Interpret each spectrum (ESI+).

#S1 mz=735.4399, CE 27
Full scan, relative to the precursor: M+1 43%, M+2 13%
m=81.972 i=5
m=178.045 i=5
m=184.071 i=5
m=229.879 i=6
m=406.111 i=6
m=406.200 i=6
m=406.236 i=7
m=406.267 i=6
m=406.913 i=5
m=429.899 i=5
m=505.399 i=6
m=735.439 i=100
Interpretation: No confident match or formula. tR 377 s.

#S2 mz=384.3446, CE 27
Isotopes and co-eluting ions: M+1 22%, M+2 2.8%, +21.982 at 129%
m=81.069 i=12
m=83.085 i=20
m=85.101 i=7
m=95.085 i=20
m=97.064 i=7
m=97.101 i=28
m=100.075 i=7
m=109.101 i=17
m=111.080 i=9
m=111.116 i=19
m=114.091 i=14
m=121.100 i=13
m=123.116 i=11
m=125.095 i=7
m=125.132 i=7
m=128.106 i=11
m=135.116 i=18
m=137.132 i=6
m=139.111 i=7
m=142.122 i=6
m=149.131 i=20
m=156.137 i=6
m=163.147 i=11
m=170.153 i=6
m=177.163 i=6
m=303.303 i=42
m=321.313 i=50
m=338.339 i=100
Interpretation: Assigned ions: 338.339 C22H44NO+, 321.313 C22H41O+, 303.303 C22H39+, 149.131 C11H17+, 97.101 C7H13+, 95.085 C7H11+. Ion C23H46NO3+, likely [M+H]+ of C23H45NO3; structure open. tR 425 s.
Ranked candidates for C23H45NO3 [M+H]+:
  0.13 23-amino-23-oxotricosanoic acid, NC(=O)CCCCCCCCCCCCCCCCCCCCCC(=O)O
  0.87 none of these

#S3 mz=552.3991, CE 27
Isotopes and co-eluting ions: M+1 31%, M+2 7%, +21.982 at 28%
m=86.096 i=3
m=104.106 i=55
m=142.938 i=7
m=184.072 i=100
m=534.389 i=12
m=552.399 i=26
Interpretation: Level 3: LPC 20:0 | C28H58NO7P | [M+H]+. tR 423 s.

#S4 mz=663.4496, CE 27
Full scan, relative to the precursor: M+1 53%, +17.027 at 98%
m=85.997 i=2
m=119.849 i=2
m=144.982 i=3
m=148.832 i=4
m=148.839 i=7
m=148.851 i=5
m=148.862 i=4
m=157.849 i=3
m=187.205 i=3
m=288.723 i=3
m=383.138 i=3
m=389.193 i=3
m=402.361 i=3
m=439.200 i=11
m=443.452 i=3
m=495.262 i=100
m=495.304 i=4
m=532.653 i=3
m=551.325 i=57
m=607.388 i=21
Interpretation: [M+H]+, C42H63O4P, c1(OP(=O)(Oc2ccc(C(C)(C)C)cc2C(C)(C)C)Oc2ccc(C(C)(C)C)cc2C(C)(C)C)ccc(C(C)(C)C)cc1C(C)(C)C, Tris(2,4-di-tert-butylphenyl)phosphate [level 2]. Compound class: Organic acids and derivatives / Organic phosphoric acids and derivatives. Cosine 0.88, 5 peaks. tR 377 s.

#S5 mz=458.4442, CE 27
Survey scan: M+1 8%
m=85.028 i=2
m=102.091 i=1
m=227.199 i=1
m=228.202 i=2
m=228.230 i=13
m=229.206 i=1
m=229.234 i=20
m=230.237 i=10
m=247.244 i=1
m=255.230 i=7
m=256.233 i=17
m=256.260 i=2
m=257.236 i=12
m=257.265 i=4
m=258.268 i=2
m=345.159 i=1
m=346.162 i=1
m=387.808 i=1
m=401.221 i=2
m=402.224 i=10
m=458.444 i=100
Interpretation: Unknown. tR 425 s.

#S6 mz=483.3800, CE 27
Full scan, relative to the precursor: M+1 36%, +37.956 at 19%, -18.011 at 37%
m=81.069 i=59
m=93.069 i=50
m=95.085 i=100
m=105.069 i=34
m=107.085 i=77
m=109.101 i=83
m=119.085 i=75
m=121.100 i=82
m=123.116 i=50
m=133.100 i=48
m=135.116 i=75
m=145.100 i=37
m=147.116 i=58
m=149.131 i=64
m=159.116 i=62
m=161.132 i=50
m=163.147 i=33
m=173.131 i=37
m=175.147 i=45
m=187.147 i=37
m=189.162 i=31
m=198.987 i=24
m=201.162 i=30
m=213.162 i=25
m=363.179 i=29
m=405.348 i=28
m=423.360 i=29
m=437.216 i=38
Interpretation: Peaks explained: 109.101 C8H13+, 95.085 C7H11+. Ion C32H51O3+, likely [M+H]+ of C32H50O3; structure open. Class: Prenol lipids. tR 355 s.

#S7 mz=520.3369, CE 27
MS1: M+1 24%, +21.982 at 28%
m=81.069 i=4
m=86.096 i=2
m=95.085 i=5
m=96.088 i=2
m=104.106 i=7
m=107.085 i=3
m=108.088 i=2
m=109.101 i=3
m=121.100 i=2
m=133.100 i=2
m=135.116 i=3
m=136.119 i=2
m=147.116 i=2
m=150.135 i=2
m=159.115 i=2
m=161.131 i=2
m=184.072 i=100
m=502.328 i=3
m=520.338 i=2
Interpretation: lysophosphatidylcholine; LPC 18:2; C26H50NO7P; [M+H]+. tR 358 s.

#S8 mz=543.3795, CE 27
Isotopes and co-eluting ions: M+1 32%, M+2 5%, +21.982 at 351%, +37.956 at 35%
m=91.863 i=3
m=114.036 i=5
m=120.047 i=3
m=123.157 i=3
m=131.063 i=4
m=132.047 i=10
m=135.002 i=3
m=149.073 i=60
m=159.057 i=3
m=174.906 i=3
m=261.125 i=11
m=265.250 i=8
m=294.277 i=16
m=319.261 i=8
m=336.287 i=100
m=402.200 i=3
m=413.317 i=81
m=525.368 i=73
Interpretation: Fragment formulas: 525.368 C29H53N2O4S+, 336.287 C21H38NO2+, 294.277 C19H36NO+, 265.250 C18H33O+, 149.073 C5H13N2OS+, 132.047 C5H10NOS+. Ion C29H55N2O5S+, likely [M+H]+ of C29H54N2O5S; structure open. Class: Fatty Acyls. tR 397 s.
Ranked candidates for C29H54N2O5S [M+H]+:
  0.17 CCCCCCCCC=CCCCCCCCC(=O)SCCNC(=O)CCNC(=O)C(O)C(C)(C)CO (in silico)
  0.83 none of these

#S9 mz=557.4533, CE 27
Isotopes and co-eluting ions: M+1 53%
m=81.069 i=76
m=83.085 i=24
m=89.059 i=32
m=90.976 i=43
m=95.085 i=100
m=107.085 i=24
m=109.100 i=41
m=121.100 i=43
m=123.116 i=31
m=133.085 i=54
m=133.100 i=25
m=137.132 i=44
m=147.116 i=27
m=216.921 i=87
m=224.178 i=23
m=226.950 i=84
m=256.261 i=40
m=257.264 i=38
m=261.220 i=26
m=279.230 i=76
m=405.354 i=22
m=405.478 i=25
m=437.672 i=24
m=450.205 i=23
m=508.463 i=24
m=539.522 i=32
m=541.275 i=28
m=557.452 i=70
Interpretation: Fragment formulas: 279.230 C18H31O2+, 95.085 C7H11+, 81.069 C6H9+. The ion is C36H61O4+. Class: Fatty Acyls. tR 416 s.

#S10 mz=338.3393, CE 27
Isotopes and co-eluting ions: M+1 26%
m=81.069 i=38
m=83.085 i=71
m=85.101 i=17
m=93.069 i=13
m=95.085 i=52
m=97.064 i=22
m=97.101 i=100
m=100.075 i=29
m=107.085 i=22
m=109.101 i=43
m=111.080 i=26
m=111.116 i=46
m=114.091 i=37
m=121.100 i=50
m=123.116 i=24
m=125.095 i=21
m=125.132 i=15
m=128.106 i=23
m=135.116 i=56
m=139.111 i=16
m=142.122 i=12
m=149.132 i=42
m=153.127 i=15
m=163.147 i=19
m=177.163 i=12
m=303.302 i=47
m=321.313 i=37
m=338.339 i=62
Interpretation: The ion is C22H44NO+. Class: Fatty Acyls. Possibly formed in the source. tR 426 s.

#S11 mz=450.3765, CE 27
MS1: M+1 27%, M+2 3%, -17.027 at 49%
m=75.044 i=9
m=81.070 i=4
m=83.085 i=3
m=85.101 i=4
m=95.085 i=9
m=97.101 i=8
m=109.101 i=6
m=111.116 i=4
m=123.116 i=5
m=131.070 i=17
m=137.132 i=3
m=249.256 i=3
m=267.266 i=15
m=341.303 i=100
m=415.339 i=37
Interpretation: Ion C24H52NO6+, likely [M+NH4]+ of C24H48O6; structure open. Class: Glycerolipids. tR 413 s.
Ranked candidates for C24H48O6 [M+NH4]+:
  0.49 3-(2,3-Dihydroxypropoxy)-2-hydroxypropyl stearate, CCCCCCCCCCCCCCCCCC(=O)OCC(O)COCC(O)CO
  0.09 CCCCCCCCCCCCCCCCCC(=O)OC(CO)COCC(O)CO
  0.07 CC(C)CCCCCCCCCCCCCCC(=O)OCC(O)COCC(O)CO
  0.04 [2-(2,3-dihydroxypropoxy)-3-hydroxypropyl] octadecanoate, CCCCCCCCCCCCCCCCCC(=O)OCC(CO)OCC(O)CO
  0.31 none of these

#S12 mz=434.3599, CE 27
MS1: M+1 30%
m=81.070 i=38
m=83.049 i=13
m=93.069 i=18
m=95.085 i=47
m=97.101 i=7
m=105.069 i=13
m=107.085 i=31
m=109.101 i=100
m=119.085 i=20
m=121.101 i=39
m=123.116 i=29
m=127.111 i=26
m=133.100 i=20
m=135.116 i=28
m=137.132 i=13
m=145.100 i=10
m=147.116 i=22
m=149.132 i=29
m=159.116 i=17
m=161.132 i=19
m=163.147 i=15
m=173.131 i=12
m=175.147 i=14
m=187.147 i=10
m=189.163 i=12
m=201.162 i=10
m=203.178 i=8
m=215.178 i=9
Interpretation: Ion C27H48NO3+, likely [M+NH4]+ of C27H44O3; structure open. Class: Prenol lipids. tR 428 s.
Ranked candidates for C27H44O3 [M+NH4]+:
  0.11 Secalciferol, C=C1CCC(O)CC1=CC=C1CCCC2(C)C1CCC2C(C)CCC(O)C(C)(C)O
  0.89 none of these

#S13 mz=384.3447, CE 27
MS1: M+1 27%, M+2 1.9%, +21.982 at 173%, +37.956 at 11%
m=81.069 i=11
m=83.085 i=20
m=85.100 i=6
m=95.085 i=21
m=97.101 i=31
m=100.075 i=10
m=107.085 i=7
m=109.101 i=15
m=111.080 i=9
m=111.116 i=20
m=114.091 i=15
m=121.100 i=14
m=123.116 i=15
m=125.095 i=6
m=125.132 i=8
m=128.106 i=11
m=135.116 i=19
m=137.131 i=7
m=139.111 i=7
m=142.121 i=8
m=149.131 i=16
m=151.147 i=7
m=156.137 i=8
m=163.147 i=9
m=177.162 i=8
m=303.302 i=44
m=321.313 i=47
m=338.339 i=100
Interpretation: Fragment formulas: 338.339 C22H44NO+, 321.313 C22H41O+, 303.302 C22H39+. Ion C23H46NO3+, likely [M+H]+ of C23H45NO3; structure open. tR 371 s.
Ranked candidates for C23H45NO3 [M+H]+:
  0.13 23-amino-23-oxotricosanoic acid, NC(=O)CCCCCCCCCCCCCCCCCCCCCC(=O)O
  0.87 none of these

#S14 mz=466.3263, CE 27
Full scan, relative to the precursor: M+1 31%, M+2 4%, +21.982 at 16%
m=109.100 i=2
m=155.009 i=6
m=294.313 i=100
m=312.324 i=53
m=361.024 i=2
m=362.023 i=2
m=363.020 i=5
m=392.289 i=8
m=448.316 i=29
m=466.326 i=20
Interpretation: Ion C23H49NO6P+, likely [M+H]+ of C23H48NO6P; structure open. Class: Glycerophospholipids. tR 356 s.

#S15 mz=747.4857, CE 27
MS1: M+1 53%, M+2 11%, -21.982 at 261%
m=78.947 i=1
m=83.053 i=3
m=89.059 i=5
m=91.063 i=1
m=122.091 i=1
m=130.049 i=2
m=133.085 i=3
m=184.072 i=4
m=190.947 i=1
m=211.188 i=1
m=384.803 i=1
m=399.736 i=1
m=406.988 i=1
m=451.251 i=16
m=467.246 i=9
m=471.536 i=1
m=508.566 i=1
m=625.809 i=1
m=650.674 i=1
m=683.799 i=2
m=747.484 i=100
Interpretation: No confident match or formula. tR 414 s.

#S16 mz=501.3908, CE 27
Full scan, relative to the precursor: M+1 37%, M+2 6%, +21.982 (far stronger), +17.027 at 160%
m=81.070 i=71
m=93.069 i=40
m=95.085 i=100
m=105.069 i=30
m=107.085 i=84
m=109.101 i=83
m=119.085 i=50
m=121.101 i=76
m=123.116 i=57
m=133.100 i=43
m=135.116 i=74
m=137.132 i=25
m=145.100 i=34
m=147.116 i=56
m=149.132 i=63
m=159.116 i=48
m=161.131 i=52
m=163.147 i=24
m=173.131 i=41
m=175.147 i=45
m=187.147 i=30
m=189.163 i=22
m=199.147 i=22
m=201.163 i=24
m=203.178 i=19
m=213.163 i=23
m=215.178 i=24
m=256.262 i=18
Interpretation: The ion is C32H53O4+. Class: Prenol lipids. tR 353 s.

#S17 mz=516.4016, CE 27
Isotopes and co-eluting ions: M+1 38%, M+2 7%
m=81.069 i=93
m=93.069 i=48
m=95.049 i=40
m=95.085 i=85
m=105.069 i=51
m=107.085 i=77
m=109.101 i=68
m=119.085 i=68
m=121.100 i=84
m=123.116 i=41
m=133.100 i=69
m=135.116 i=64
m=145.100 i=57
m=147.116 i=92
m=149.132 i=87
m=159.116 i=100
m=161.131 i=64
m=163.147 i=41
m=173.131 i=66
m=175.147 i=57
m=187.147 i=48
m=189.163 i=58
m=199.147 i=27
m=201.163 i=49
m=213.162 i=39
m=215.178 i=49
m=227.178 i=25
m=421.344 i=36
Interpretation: Ion C32H54NO4+, likely [M+NH4]+ of C32H50O4; structure open. tR 383 s.

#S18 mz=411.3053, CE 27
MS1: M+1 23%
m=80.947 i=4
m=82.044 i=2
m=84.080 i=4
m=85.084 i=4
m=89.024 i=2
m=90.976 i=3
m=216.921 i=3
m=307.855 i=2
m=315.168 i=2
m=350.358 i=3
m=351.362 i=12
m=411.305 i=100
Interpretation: Not annotated. tR 382 s.

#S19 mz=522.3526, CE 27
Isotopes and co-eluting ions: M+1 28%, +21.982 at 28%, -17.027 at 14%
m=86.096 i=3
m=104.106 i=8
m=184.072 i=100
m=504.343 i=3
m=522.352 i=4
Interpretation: Main product ions: 184.072 C5H15NO4P+, 104.106 C5H14NO+. Level 3: LPC 18:1 | C26H52NO7P | [M+H]+. tR 360 s.

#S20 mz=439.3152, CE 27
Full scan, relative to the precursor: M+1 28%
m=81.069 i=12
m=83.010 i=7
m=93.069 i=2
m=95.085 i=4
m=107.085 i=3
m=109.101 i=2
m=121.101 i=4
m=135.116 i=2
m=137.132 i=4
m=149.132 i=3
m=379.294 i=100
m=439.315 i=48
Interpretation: Fragments: 83.010 C2H4NaO2+, 81.069 C6H9+. Ion C27H44NaO3+, likely [M+Na]+ of C27H44O3; structure open. Class: Prenol lipids. tR 429 s.
Ranked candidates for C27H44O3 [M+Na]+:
  0.20 CC(=O)OCC=C(C)CCC=C(C)CCC(=O)C(C)CCC=C(C)CCC=C(C)C
  0.05 CC(=O)OCC=C(C)CCC=C(C)C(O)CC=C(C)CCC=C(C)CCC=C(C)C
  0.75 none of these

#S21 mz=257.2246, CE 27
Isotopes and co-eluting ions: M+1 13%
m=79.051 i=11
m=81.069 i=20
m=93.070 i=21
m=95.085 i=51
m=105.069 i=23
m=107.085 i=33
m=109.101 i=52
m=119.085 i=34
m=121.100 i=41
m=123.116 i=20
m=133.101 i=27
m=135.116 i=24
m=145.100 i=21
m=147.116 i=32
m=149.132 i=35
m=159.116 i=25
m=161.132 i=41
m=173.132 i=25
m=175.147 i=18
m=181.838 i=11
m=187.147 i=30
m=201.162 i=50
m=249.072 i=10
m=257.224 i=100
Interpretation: The ion is C19H29+. tR 359 s.
Ranked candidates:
  0.13 Androstane-3,17-diol, CC12CCC3C(CCC4CC(O)CCC43C)C1CCC2O as [M+H-2H2O]+
  0.09 CC12CCCC1C1CC=C3CC(O)CCC3(C)C1CC2 as [M+H-H2O]+
  0.09 CC12CCCC=C1CCC1C2CCC2(C)C(O)CCC12 as [M+H-H2O]+
  0.69 none of these

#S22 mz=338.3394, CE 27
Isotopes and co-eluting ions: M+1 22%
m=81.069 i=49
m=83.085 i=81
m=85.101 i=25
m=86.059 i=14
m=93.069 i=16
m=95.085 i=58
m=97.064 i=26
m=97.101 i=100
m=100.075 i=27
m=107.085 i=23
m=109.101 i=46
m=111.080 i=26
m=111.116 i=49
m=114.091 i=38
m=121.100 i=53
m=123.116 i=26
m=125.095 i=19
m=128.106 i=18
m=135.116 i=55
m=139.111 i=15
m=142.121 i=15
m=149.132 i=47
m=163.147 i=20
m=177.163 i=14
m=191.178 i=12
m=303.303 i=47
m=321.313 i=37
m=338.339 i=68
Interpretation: Fragments: 135.116 C10H15+, 121.100 C9H13+, 97.101 C7H13+, 95.085 C7H11+, 83.085 C6H11+, 81.069 C6H9+. The ion is C22H44NO+. Class: Fatty Acyls. Possibly formed in the source. tR 369 s.

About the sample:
Sample origin: Helicoverpa armigera
Instrument: Thermo Fusion Tribrid Orbitrap
Method: positive mode
Medium: artificial diet
Time: mid response (12-24 h)
Material: whole larvae
Treatment: artificial diet (control)
Sample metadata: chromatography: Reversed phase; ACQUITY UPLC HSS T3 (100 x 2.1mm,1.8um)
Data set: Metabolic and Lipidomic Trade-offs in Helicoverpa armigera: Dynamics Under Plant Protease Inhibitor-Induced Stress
